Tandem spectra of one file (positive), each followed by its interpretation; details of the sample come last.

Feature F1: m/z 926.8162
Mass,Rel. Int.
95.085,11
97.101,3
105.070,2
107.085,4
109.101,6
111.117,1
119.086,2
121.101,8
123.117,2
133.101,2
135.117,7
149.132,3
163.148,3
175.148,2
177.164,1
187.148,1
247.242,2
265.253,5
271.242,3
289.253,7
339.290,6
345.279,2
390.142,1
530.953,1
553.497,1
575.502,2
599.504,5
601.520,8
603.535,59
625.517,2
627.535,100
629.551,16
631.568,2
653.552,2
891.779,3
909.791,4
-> [M+NH4]+ of TG 56:5, C59H104O6 (rule-based lipid annotation). Retention 12.6 min. Energy setting: 35.
Peak formulas, by exact mass: 95.085 C7H11+; 107.085 C8H11+; 109.101 C8H13+; 121.101 C9H13+; 135.117 C10H15+; 265.253 C18H33O+; 289.253 C20H33O+; 339.290 C21H39O3+; 599.504 C39H67O4+; 601.520 C39H69O4+; 603.535 C39H71O4+; 627.535 C41H71O4+; 629.551 C41H73O4+

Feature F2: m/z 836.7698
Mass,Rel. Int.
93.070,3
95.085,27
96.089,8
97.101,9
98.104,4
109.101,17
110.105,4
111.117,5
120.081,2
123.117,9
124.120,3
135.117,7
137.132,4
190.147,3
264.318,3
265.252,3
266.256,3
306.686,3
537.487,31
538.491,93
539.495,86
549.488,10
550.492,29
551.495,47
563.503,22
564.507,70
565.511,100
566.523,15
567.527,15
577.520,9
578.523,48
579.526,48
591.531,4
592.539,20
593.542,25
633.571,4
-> [M+NH4]+ of TG 49:1, C52H98O6 (rule-based lipid annotation). Retention 12.6 min. Energy setting: 35.
Peak formulas, by exact mass: 95.085 C7H11+; 97.101 C7H13+; 109.101 C8H13+; 111.117 C8H15+; 123.117 C9H15+; 135.117 C10H15+; 137.132 C10H17+; 537.487 C34H65O4+; 549.488 C35H65O4+; 563.503 C36H67O4+; 577.520 C37H69O4+

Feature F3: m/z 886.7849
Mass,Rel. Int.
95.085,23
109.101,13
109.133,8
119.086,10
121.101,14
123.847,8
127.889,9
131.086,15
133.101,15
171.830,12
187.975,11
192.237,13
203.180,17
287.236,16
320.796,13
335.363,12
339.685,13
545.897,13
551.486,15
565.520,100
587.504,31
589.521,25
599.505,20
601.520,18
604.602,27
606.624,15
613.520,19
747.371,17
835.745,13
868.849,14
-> The ion is C56H104NO6+. Class: Glycerolipids. (p = 0.94). Retention 12.6 min. Energy setting: 35.
Peak formulas, by exact mass: 95.085 C7H11+; 109.101 C8H13+; 119.086 C9H11+; 121.101 C9H13+; 131.086 C10H11+; 203.180 C15H23+; 287.236 C20H31O+; 565.520 C36H69O4+; 587.504 C38H67O4+; 599.505 C39H67O4+; 601.520 C39H69O4+; 604.602 C40H78NO2+; 613.520 C40H69O4+

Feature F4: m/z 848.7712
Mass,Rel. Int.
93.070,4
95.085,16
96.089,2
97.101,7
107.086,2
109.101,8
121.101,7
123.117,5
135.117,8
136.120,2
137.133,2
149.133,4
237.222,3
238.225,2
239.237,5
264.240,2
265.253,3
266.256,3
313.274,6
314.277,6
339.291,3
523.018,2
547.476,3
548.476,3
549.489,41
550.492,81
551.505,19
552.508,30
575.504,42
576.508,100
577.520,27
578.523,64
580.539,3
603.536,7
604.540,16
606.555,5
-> triacylglycerol; TG 50:2; C53H98O6; [M+NH4]+. Retention 12.6 min. Energy setting: 35.
Peak formulas, by exact mass: 93.070 C7H9+; 95.085 C7H11+; 97.101 C7H13+; 109.101 C8H13+; 121.101 C9H13+; 123.117 C9H15+; 135.117 C10H15+; 239.237 C16H31O+; 313.274 C19H37O3+; 549.489 C35H65O4+; 551.505 C35H67O4+; 575.504 C37H67O4+; 577.520 C37H69O4+; 603.536 C39H71O4+

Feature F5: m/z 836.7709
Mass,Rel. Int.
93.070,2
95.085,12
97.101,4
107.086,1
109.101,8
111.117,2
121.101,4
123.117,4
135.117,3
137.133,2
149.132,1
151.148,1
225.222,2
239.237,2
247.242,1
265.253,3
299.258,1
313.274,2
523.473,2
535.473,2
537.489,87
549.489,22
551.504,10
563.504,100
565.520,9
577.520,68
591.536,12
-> Level 3: TG 49:1 | C52H98O6 | [M+NH4]+. Retention 12.6 min. Energy setting: 35.
Peak formulas, by exact mass: 95.085 C7H11+; 97.101 C7H13+; 109.101 C8H13+; 537.489 C34H65O4+; 549.489 C35H65O4+; 551.504 C35H67O4+; 563.504 C36H67O4+; 565.520 C36H69O4+; 577.520 C37H69O4+; 591.536 C38H71O4+

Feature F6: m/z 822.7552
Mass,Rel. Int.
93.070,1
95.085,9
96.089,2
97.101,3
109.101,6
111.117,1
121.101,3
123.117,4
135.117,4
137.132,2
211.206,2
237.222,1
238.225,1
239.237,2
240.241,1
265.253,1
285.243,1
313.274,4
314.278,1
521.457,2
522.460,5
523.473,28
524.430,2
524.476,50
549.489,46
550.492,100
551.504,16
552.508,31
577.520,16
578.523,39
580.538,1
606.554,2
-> Lipid: TG 48:1 (C51H96O6, [M+NH4]+). Retention 12.6 min. Energy setting: 35.
Peak formulas, by exact mass: 95.085 C7H11+; 109.101 C8H13+; 523.473 C33H63O4+; 549.489 C35H65O4+; 551.504 C35H67O4+; 577.520 C37H69O4+

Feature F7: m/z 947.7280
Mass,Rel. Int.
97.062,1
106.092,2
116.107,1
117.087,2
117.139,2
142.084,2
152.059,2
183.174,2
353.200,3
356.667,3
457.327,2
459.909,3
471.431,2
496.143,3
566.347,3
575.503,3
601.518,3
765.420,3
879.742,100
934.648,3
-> Not annotated. Retention 12.5 min. Energy setting: 35.

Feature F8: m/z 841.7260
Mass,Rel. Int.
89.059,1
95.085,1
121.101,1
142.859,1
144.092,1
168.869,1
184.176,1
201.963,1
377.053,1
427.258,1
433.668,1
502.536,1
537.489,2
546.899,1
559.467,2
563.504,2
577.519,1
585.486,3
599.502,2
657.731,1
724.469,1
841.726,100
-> Ion C52H98NaO6+, likely [M+Na]+ of C52H98O6; structure open. Class: Glycerolipids. (p = 0.92). Retention 12.6 min. Energy setting: 35.
Peak formulas, by exact mass: 95.085 C7H11+; 121.101 C9H13+; 537.489 C34H65O4+; 563.504 C36H67O4+; 577.519 C37H69O4+; 585.486 C36H66NaO4+; 599.502 C37H68NaO4+; 841.726 C52H98NaO6+ precursor

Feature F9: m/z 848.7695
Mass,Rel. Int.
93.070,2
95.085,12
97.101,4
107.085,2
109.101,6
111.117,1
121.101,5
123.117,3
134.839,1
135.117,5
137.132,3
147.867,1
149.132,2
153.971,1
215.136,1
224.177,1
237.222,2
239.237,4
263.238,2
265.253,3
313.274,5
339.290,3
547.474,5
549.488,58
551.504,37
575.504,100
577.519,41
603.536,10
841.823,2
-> Lipid: TG 50:2 (C53H98O6, [M+NH4]+). Only the total of carbons and double bonds is known. Retention 12.6 min. Energy setting: 35.
Peak formulas, by exact mass: 95.085 C7H11+; 97.101 C7H13+; 109.101 C8H13+; 121.101 C9H13+; 135.117 C10H15+; 313.274 C19H37O3+; 547.474 C35H63O4+; 549.488 C35H65O4+; 551.504 C35H67O4+; 575.504 C37H67O4+; 577.519 C37H69O4+; 603.536 C39H71O4+

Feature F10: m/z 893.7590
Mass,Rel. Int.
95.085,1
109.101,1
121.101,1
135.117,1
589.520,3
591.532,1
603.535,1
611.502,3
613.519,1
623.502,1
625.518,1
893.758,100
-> Ion C56H102NaO6+, likely [M+Na]+ of C56H102O6; structure open. Class: Glycerolipids. (p = 0.96). Retention 12.6 min. Energy setting: 35.
Peak formulas, by exact mass: 95.085 C7H11+; 109.101 C8H13+; 121.101 C9H13+; 135.117 C10H15+; 589.520 C38H69O4+; 591.532 C36H72NaO4+; 603.535 C39H71O4+; 613.519 C40H69O4+; 623.502 C39H68NaO4+; 893.758 C56H102NaO6+ precursor

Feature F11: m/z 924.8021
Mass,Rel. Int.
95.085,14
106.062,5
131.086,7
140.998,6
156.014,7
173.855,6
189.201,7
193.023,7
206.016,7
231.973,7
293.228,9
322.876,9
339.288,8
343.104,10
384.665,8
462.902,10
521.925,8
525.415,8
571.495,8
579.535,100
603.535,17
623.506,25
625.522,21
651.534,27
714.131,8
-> Ion C59H106NO6+, likely [M+NH4]+ of C59H102O6; structure open. Class: Glycerolipids. (p = 0.99). Retention 12.6 min. Energy setting: 35.
Peak formulas, by exact mass: 95.085 C7H11+; 131.086 C10H11+; 525.415 C31H57O6+; 571.495 C34H67O6+; 579.535 C37H71O4+; 603.535 C39H71O4+; 651.534 C43H71O4+

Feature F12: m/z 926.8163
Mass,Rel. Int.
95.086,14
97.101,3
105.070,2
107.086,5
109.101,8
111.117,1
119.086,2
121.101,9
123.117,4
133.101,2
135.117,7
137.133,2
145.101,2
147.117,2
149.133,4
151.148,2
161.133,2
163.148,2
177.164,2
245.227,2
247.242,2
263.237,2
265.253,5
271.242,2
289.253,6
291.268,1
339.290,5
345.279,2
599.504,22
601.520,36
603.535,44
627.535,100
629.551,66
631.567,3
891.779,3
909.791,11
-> triacylglycerol; TG 56:5; C59H104O6; [M+NH4]+. Retention 12.5 min. Energy setting: 35.
Peak formulas, by exact mass: 95.086 C7H11+; 107.086 C8H11+; 109.101 C8H13+; 121.101 C9H13+; 135.117 C10H15+; 265.253 C18H33O+; 289.253 C20H33O+; 339.290 C21H39O3+; 599.504 C39H67O4+; 601.520 C39H69O4+; 603.535 C39H71O4+; 627.535 C41H71O4+; 629.551 C41H73O4+; 909.791 C59H105O6+ loss of NH3

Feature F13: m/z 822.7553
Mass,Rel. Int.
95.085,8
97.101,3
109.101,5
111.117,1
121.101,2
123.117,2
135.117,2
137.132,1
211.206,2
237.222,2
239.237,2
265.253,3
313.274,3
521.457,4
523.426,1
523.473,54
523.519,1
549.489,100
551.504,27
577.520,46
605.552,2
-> [M+NH4]+ of TG 48:1, C51H96O6 (rule-based lipid annotation). Retention 12.5 min. Energy setting: 35.
Peak formulas, by exact mass: 95.085 C7H11+; 109.101 C8H13+; 521.457 C33H61O4+; 523.473 C33H63O4+; 549.489 C35H65O4+; 551.504 C35H67O4+; 577.520 C37H69O4+

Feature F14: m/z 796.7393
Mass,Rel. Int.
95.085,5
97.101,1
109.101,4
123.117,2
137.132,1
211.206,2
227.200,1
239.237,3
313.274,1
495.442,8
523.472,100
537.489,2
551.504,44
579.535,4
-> Level 3: TG 46:0 | C49H94O6 | [M+NH4]+. Only the total of carbons and double bonds is known. Retention 12.5 min. Energy setting: 35.
Peak formulas, by exact mass: 95.085 C7H11+; 495.442 C31H59O4+; 523.472 C33H63O4+; 551.504 C35H67O4+; 579.535 C37H71O4+

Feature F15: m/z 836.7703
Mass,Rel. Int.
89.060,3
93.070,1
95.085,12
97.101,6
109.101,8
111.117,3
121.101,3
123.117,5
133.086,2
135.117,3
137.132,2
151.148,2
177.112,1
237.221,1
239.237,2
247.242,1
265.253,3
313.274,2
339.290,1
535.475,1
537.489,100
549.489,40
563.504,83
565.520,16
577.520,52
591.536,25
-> triacylglycerol; TG 49:1; C52H98O6; [M+NH4]+. Retention 12.5 min. Energy setting: 35.
Peak formulas, by exact mass: 95.085 C7H11+; 97.101 C7H13+; 109.101 C8H13+; 123.117 C9H15+; 537.489 C34H65O4+; 549.489 C35H65O4+; 563.504 C36H67O4+; 565.520 C36H69O4+; 577.520 C37H69O4+; 591.536 C38H71O4+

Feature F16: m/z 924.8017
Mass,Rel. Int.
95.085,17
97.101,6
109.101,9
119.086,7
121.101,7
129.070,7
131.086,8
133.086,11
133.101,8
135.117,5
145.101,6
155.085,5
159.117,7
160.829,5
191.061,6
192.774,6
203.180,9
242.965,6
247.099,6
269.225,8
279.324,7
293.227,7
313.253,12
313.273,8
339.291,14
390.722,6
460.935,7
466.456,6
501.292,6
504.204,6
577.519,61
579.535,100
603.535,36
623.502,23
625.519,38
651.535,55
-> Best ion formula, uncertain: C59H106NO6+. Retention 12.6 min. Energy setting: 35.
Peak formulas, by exact mass: 95.085 C7H11+; 97.101 C7H13+; 109.101 C8H13+; 119.086 C9H11+; 121.101 C9H13+; 129.070 C10H9+; 131.086 C10H11+; 135.117 C10H15+; 145.101 C11H13+; 155.085 C12H11+; 159.117 C12H15+; 203.180 C15H23+; 269.225 C20H29+; 293.227 C22H29+; 313.253 C22H33O+; 313.273 C19H37O3+; 339.291 C24H37N+•; 577.519 C37H69O4+; 579.535 C37H71O4+; 603.535 C39H71O4+; 623.502 C41H67O4+; 625.519 C41H69O4+; 651.535 C43H71O4+

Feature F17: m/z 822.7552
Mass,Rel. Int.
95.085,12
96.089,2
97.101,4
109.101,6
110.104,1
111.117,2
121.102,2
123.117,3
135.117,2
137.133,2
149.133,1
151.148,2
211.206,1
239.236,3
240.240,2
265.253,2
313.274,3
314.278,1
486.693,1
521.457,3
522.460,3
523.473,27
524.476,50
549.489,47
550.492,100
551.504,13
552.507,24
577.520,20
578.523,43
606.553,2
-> Level 3: TG 48:1 | C51H96O6 | [M+NH4]+. Retention 12.6 min. Energy setting: 35.
Peak formulas, by exact mass: 95.085 C7H11+; 97.101 C7H13+; 109.101 C8H13+; 523.473 C33H63O4+; 549.489 C35H65O4+; 551.504 C35H67O4+; 577.520 C37H69O4+

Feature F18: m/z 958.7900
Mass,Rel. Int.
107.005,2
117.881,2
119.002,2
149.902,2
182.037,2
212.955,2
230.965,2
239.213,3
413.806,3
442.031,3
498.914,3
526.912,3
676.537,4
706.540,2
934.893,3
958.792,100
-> Not annotated. Retention 12.6 min. Energy setting: 35.

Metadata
Species: Homo sapiens
Acquired on: Obitrap ID-X Tribrid
Time: 2-10 days (fresh, pre-placement)
Clinical group: deceased body donor
Decomposition stage: Fresh
Material: tibial bone
Method: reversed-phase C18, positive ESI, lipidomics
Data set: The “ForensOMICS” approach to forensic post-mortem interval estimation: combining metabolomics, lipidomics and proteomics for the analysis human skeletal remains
